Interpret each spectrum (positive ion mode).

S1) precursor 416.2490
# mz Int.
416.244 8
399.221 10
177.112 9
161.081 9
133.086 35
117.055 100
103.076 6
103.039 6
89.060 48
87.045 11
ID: C17H38NO10+; most likely C17H34O10 as [M+NH4]+. No structure assigned. RT = 4.3 min.
Candidates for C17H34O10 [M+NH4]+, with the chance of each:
- COC(=O)COCCOCCOCCOCCOCCOCCOCCO, p=21%
- O=COCCOCCOCCOCCOCCOCCOCCOCCO (in silico), p=10%
- O=C(O)CCOCCOCCOCCOCCOCCOCCOCCO, p=5%
- not listed, p=64%

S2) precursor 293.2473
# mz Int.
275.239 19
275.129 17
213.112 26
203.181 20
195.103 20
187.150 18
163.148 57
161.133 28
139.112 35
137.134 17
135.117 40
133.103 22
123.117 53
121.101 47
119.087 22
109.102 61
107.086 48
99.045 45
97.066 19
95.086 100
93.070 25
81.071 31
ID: The ion is C19H33O2+. RT = 5.9 min

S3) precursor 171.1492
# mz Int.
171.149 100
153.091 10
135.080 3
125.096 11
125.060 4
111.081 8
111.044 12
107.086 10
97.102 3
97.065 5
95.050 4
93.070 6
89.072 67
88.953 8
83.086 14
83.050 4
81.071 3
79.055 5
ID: C9H19N2O+; most likely C9H18N2O as [M+H]+. No structure assigned. RT = 5.4 min

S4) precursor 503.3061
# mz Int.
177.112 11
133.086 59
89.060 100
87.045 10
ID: [M+H]+ of undecaethylene glycol (C22H46O12); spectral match. OCCOCCOCCOCCOCCOCCOCCOCCOCCOCCOCCO. Belongs to Organooxygen compounds. RT = 4.2 min

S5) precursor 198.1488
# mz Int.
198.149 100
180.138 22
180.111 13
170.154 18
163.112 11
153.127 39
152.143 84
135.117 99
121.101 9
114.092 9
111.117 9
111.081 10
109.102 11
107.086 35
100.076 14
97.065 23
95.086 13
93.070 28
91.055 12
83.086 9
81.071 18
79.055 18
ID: The ion is C11H20NO2+. RT = 5.8 min

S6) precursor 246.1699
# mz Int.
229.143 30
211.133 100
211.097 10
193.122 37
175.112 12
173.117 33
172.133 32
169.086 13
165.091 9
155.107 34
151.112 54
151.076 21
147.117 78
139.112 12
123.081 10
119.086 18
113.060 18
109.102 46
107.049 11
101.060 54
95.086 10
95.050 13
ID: The ion is C12H24NO4+. RT = 4.5 min

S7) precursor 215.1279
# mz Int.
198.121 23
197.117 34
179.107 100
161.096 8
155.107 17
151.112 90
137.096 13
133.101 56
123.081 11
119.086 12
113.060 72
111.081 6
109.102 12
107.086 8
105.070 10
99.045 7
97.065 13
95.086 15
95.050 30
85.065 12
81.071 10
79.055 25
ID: The ion is C11H19O4+. Possibly formed in the source. RT = 4.9 min

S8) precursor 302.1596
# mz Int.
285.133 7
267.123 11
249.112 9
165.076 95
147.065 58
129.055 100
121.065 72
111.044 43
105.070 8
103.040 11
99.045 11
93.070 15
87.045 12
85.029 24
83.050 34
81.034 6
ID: C14H24NO6+; most likely C14H20O6 as [M+NH4]+. No structure assigned. RT = 4.2 min

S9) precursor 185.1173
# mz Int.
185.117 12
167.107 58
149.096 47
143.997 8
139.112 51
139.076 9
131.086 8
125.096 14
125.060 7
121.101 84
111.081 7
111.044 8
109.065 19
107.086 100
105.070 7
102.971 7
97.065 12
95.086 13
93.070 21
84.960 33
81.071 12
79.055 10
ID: Level 3: related to the [M+H]+ ion of Loliolide, CC1(C)CC(O)CC2(C)OC(=O)C=C12, with -C (-12.0000 Da). That gives C10H16O3 ([M+H]+). The scaffold is a hypothesis. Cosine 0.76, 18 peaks. RT = 4.5 min

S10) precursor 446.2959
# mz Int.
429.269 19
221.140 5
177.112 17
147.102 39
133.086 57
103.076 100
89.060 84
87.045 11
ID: C19H44NO10+; most likely C19H40O10 as [M+NH4]+. No structure assigned. Class: Organooxygen compounds. RT = 4.4 min.
Candidates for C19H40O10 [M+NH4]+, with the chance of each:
- nonaethylene glycol monomethyl ether, COCCOCCOCCOCCOCCOCCOCCOCCOCCO, p=50%
- not listed, p=50%

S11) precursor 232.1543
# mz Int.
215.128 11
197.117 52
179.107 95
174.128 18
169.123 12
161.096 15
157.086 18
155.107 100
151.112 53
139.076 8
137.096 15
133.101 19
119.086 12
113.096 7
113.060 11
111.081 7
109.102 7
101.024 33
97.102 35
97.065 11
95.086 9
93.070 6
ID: C11H22NO4+; most likely C11H18O4 as [M+NH4]+. No structure assigned. RT = 4.8 min

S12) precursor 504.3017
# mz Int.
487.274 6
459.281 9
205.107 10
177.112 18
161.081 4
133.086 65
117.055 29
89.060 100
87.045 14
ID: C21H46NO12+; most likely C21H42O12 as [M+NH4]+. No structure assigned. Class: Carboxylic acids and derivatives. RT = 4.7 min.
Candidates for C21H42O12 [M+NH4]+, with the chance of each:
- O=C(O)CCOCCOCCOCCOCCOCCOCCOCCOCCOCCO, p=15%
- COC(=O)COCCOCCOCCOCCOCCOCCOCCOCCOCCO, p=7%
- not listed, p=78%

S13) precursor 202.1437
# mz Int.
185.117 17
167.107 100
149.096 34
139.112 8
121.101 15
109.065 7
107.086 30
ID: Level 3: related to the [M+NH4]+ ion of gamma-Octanolactone, CCCCC1CCC(=O)O1, with +C2H2O (+42.0106 Da). That gives C10H16O3 ([M+NH4]+). The formula is firmer than the structure. RT = 4.5 min

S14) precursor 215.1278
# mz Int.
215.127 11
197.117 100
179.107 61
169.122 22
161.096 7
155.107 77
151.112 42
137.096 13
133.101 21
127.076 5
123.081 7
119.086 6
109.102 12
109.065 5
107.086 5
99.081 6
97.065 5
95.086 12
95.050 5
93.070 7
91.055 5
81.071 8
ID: The ion is C11H19O4+. RT = 5.4 min

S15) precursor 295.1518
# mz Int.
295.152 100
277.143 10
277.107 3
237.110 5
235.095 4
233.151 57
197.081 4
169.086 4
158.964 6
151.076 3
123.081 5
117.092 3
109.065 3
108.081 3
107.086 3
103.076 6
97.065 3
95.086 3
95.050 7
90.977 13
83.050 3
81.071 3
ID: The ion is C14H24NaO5+. Another ion of the same compound would help confirm this. RT = 4.7 min

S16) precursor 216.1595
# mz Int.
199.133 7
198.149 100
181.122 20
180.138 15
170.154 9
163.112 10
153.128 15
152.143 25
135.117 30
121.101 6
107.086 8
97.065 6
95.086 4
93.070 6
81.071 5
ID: C11H22NO3+; most likely C11H21NO3 as [M+H]+. No structure assigned. RT = 5.7 min.
Candidates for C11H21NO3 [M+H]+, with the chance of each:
- 11-amino-11-oxoundecanoic acid, NC(=O)CCCCCCCCCC(=O)O (in silico), p=19%
- 11-amino-2-oxoundecanoic acid, NCCCCCCCCCC(=O)C(=O)O, p=3%
- not listed, p=78%

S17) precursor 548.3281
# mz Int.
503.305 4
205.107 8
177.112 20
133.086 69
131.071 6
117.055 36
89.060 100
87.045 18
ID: C23H50NO13+; most likely C23H46O13 as [M+NH4]+. No structure assigned. RT = 4.9 min.
Candidates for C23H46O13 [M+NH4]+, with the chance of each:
- O=C(O)CCOCCOCCOCCOCCOCCOCCOCCOCCOCCOCCO, p=20%
- COC(=O)COCCOCCOCCOCCOCCOCCOCCOCCOCCOCCO, p=12%
- O=COCCOCCOCCOCCOCCOCCOCCOCCOCCOCCOCCO (in silico), p=11%
- not listed, p=57%

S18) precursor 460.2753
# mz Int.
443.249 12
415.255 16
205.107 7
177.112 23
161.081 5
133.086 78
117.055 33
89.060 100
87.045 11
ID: C19H42NO11+; most likely C19H38O11 as [M+NH4]+. No structure assigned. Class: Carboxylic acids and derivatives. RT = 4.5 min.
Candidates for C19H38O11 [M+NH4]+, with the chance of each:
- O=COCCOCCOCCOCCOCCOCCOCCOCCOCCO (in silico), p=18%
- O=C(O)CCOCCOCCOCCOCCOCCOCCOCCOCCO, p=12%
- not listed, p=70%

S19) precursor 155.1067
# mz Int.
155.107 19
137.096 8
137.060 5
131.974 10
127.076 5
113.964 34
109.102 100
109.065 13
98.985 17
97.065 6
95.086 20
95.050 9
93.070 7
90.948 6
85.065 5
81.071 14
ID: The ion is C9H15O2+. RT = 5.2 min

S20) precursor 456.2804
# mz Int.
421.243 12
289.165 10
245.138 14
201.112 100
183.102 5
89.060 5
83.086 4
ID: C20H42NO10+; most likely C20H38O10 as [M+NH4]+. No structure assigned. RT = 5.8 min.
Candidates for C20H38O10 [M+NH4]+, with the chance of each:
- O=C(O)CCCCCCC(=O)OCCOCCOCCOCCOCCOCCO (in silico), p=18%
- not listed, p=82%

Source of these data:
Source given for the study: Lingulodinium
MS platform: Q Exactive
Study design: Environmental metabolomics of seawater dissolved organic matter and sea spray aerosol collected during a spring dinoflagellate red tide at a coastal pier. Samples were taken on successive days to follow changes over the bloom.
Run details: setting: coastal pier, red tide bloom; method: positive mode; material: sea spray aerosol (PPL extracted)
Data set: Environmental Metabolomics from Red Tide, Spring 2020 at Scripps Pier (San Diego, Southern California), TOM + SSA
